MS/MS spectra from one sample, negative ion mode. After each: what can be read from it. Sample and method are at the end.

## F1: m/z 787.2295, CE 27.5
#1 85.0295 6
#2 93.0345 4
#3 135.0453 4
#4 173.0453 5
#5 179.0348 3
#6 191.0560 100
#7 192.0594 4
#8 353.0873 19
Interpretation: Unknown.

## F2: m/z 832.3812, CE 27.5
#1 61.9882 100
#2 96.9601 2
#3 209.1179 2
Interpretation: Unknown.

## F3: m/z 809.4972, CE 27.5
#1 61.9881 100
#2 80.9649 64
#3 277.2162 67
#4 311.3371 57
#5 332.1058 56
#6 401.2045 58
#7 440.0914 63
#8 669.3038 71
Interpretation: No annotation.

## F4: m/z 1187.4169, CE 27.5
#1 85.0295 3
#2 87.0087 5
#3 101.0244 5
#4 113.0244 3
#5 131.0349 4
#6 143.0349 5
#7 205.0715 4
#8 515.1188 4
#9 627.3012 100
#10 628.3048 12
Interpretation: Not annotated.

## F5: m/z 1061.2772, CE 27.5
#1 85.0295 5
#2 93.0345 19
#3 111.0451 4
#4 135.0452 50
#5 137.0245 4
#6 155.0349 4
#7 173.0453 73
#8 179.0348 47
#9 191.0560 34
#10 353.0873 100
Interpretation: Unknown.

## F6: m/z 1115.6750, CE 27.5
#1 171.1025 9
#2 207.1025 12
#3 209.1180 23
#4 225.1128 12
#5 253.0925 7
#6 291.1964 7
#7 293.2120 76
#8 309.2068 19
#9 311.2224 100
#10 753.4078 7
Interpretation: Unknown.

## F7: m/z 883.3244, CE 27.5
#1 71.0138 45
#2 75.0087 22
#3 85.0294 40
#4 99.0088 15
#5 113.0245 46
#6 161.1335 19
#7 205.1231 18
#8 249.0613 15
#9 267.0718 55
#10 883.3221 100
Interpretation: Ion C41H55O21-, likely [M-H]- of C41H56O21; structure open.
Peak formulas, by exact mass: 71.0138 C3H3O2-; 75.0087 C2H3O3-; 85.0294 C4H5O2-; 99.0088 C4H3O3-; 113.0245 C5H5O3-; 161.1335 C12H17-; 205.1231 C13H17O2-; 249.0613 C9H13O8-; 267.0718 C9H15O9-; 883.3221 C41H55O21- precursor

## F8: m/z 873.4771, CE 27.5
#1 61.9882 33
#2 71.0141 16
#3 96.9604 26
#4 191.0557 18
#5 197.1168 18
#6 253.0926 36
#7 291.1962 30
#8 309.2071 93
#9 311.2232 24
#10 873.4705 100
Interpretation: No annotation.

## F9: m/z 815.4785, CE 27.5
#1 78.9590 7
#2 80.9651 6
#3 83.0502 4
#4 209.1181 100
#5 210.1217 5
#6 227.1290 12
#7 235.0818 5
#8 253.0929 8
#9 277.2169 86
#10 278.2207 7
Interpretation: Unassigned.

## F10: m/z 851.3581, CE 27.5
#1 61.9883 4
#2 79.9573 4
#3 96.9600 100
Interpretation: Not annotated.

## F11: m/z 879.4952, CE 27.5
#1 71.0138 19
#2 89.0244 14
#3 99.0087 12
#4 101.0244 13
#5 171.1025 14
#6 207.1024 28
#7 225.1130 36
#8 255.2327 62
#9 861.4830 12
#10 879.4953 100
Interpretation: Ion C43H75O18-, likely [M-H]- of C43H76O18; structure open.
Peak formulas, by exact mass: 71.0138 C3H3O2-; 89.0244 C3H5O3-; 99.0087 C4H3O3-; 101.0244 C4H5O3-; 171.1025 C9H15O3-; 207.1024 C12H15O3-; 225.1130 C12H17O4-; 255.2327 C16H31O2-; 879.4953 C43H75O18- precursor

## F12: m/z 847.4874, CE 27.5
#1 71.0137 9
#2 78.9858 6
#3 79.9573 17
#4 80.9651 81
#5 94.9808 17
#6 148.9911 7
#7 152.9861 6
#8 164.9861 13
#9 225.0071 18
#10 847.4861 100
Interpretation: Not annotated.

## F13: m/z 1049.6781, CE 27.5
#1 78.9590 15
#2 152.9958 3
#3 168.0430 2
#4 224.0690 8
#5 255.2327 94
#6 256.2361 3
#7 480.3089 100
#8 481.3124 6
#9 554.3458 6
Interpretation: Unknown.

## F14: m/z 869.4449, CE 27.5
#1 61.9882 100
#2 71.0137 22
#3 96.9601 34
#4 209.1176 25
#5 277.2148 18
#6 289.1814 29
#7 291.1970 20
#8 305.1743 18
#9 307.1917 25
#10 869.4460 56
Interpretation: Not annotated.

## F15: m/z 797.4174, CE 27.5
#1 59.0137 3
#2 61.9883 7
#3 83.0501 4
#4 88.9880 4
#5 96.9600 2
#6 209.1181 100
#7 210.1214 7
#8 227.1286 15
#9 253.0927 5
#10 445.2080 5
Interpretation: Not annotated.

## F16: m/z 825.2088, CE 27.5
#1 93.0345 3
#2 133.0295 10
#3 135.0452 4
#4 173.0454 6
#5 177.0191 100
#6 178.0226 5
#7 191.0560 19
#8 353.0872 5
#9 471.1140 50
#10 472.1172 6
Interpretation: No annotation.

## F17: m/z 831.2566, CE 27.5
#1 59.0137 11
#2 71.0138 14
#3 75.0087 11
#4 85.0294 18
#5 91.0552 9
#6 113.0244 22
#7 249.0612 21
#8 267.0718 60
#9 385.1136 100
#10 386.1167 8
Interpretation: The ion is C36H47O22-.
Peak formulas, by exact mass: 59.0137 C2H3O2-; 71.0138 C3H3O2-; 75.0087 C2H3O3-; 85.0294 C4H5O2-; 91.0552 C7H7-; 113.0244 C5H5O3-; 249.0612 C9H13O8-; 267.0718 C9H15O9-; 385.1136 C17H21O10-

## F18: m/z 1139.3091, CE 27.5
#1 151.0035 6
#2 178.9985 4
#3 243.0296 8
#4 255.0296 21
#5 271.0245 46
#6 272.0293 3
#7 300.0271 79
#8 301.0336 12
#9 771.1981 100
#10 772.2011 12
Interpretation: Ion C50H59O30-, likely [M-H]- of C50H60O30; structure open. Class: Flavonoids.
Peak formulas, by exact mass: 243.0296 C13H7O5-; 300.0271 C15H8O7-•; 771.1981 C33H39O21-

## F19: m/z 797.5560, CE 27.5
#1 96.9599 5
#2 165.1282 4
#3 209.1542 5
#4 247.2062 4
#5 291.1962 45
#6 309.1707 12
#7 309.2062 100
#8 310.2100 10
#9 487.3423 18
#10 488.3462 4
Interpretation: Unassigned.

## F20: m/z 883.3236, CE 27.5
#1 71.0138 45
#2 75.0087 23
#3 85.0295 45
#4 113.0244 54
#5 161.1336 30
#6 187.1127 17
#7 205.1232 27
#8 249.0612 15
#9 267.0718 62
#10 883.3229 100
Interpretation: Ion C41H55O21-, likely [M-H]- of C41H56O21; structure open.
Peak formulas, by exact mass: 71.0138 C3H3O2-; 75.0087 C2H3O3-; 85.0295 C4H5O2-; 113.0244 C5H5O3-; 161.1336 C12H17-; 187.1127 C13H15O-; 205.1232 C13H17O2-; 249.0612 C9H13O8-; 267.0718 C9H15O9-; 883.3229 C41H55O21- precursor

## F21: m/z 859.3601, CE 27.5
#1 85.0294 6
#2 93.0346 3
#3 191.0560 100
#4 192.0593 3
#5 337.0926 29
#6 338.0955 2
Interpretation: Unknown.

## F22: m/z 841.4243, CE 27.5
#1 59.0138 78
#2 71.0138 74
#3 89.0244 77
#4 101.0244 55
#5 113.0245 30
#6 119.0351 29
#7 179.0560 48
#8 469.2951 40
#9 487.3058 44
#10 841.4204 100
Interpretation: The ion is C42H65O17-.
Peak formulas, by exact mass: 59.0138 C2H3O2-; 71.0138 C3H3O2-; 89.0244 C3H5O3-; 101.0244 C4H5O3-; 113.0245 C5H5O3-; 119.0351 C4H7O4-; 179.0560 C6H11O6-; 487.3058 C29H43O6-; 841.4204 C42H65O17- precursor

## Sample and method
Organism listed for the study: Coffea arabica
MS platform: Q Exactive
Dataset: Reference metabolome of Coffea arabica, several tissues, redundant spectra removed
